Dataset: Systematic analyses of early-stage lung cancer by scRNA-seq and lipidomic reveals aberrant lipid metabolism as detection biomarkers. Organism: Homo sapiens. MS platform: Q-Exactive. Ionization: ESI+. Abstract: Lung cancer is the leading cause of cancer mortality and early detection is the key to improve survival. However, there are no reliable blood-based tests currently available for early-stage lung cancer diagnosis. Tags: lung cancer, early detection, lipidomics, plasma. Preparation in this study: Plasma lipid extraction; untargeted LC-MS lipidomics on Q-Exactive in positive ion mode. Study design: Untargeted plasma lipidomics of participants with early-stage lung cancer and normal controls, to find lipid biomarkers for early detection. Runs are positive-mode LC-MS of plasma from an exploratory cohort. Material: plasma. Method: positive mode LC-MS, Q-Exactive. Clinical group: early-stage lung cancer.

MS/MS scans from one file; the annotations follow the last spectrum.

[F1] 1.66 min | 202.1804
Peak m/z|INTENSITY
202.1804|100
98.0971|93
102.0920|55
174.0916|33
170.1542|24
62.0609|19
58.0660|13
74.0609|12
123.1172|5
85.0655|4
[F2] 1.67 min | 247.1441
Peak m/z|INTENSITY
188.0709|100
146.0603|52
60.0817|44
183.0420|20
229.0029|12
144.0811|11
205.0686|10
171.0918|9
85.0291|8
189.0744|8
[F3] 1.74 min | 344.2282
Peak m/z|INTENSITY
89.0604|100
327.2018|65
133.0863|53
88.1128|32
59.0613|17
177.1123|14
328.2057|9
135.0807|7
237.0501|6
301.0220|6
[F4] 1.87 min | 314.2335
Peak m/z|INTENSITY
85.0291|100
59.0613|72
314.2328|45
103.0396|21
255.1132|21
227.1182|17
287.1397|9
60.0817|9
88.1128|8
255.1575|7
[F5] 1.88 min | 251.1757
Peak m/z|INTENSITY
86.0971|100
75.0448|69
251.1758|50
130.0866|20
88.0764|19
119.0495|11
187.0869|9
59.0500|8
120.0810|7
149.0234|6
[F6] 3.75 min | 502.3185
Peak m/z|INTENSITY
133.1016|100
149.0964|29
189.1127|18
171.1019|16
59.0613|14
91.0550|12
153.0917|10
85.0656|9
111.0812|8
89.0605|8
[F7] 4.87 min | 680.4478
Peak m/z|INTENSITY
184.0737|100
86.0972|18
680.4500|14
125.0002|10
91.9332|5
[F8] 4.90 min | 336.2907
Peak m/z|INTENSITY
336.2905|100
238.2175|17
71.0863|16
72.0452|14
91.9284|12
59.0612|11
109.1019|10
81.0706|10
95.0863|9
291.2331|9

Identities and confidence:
F1 (202.1804): Ion C11H24NO2+, likely [M+H]+ of C11H23NO2; structure open.
Annotated peaks: 58.0660: C3H8N+ (loss of C8H16O2); 62.0609: C2H8NO+ (loss of C9H16O); 74.0609: C3H8NO+ (loss of C8H16O); 85.0655: C5H9O+ (loss of C6H15NO); 98.0971: C6H12N+ (loss of C5H12O2); 102.0920: C5H12NO+ (loss of C6H12O); 123.1172: C9H15+ (loss of C2H9NO2); 170.1542: C10H20NO+ (loss of CH4O); 202.1804: precursor
F2 (247.1441): C14H18N2O2, [M+H]+: Hypaphorine or an isomer (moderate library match). C[N+](C)(C)C(Cc1c[nH]c2ccccc12)C(=O)[O-].
Annotated peaks: 60.0817: C3H10N+ (loss of C11H9NO2); 144.0811: C10H10N+ (loss of C4H9NO2); 146.0603: C9H8NO+ (loss of C5H11NO); 188.0709: C11H10NO2+ (loss of C3H9N)
F3 (344.2282): Ion formula C14H34NO8+; adduct and structure open.
Annotated peaks: 89.0604: C4H9O2+; 133.0863: C6H13O3+; 135.0807: C9H11O+; 177.1123: C8H17O4+ (loss of C6H17NO4); 327.2018: C14H31O8+ (loss of NH3)
F4 (314.2335): Ion formula C17H32NO4+; adduct and structure open.
Annotated peaks: 60.0817: C3H10N+; 85.0291: C4H5O2+; 88.1128: C5H14N+; 103.0396: C4H7O3+; 314.2328: precursor
F5 (251.1757): Ion C14H23N2O2+, likely [M+H]+ of C14H22N2O2; structure open.
Annotated peaks: 59.0500: C3H7O+ (loss of C11H16N2O); 75.0448: C3H7O2+ (loss of C11H16N2); 86.0971: C5H12N+ (loss of C9H11NO2); 88.0764: C4H10NO+ (loss of C10H13NO); 119.0495: C8H7O+ (loss of C6H16N2O); 120.0810: C8H10N+ (loss of C6H13NO2); 130.0866: C6H12NO2+ (loss of C8H11N); 251.1758: precursor
F6 (502.3185): Ion formula C29H44NO6+; adduct and structure open.
Annotated peaks: 85.0656: C5H9O+; 91.0550: C7H7+; 111.0812: C7H11O+; 133.1016: C10H13+; 149.0964: C10H13O+; 153.0917: C9H13O2+; 171.1019: C9H15O3+; 189.1127: C9H17O4+
F7 (680.4478): Ion formula C34H67NO10P+; adduct and structure open. Likely class: Glycerophospholipids.
Annotated peaks: 86.0972: C5H12N+; 125.0002: C2H6O4P+; 680.4500: precursor
F8 (336.2907): Ion formula probably C21H38NO2+.
Annotated peaks: 71.0863: C5H11+; 72.0452: C3H6NO+; 81.0706: C6H9+; 95.0863: C7H11+; 109.1019: C8H13+; 238.2175: C15H28NO+ (loss of C6H10O); 291.2331: C19H31O2+ (loss of C2H7N); 336.2905: precursor
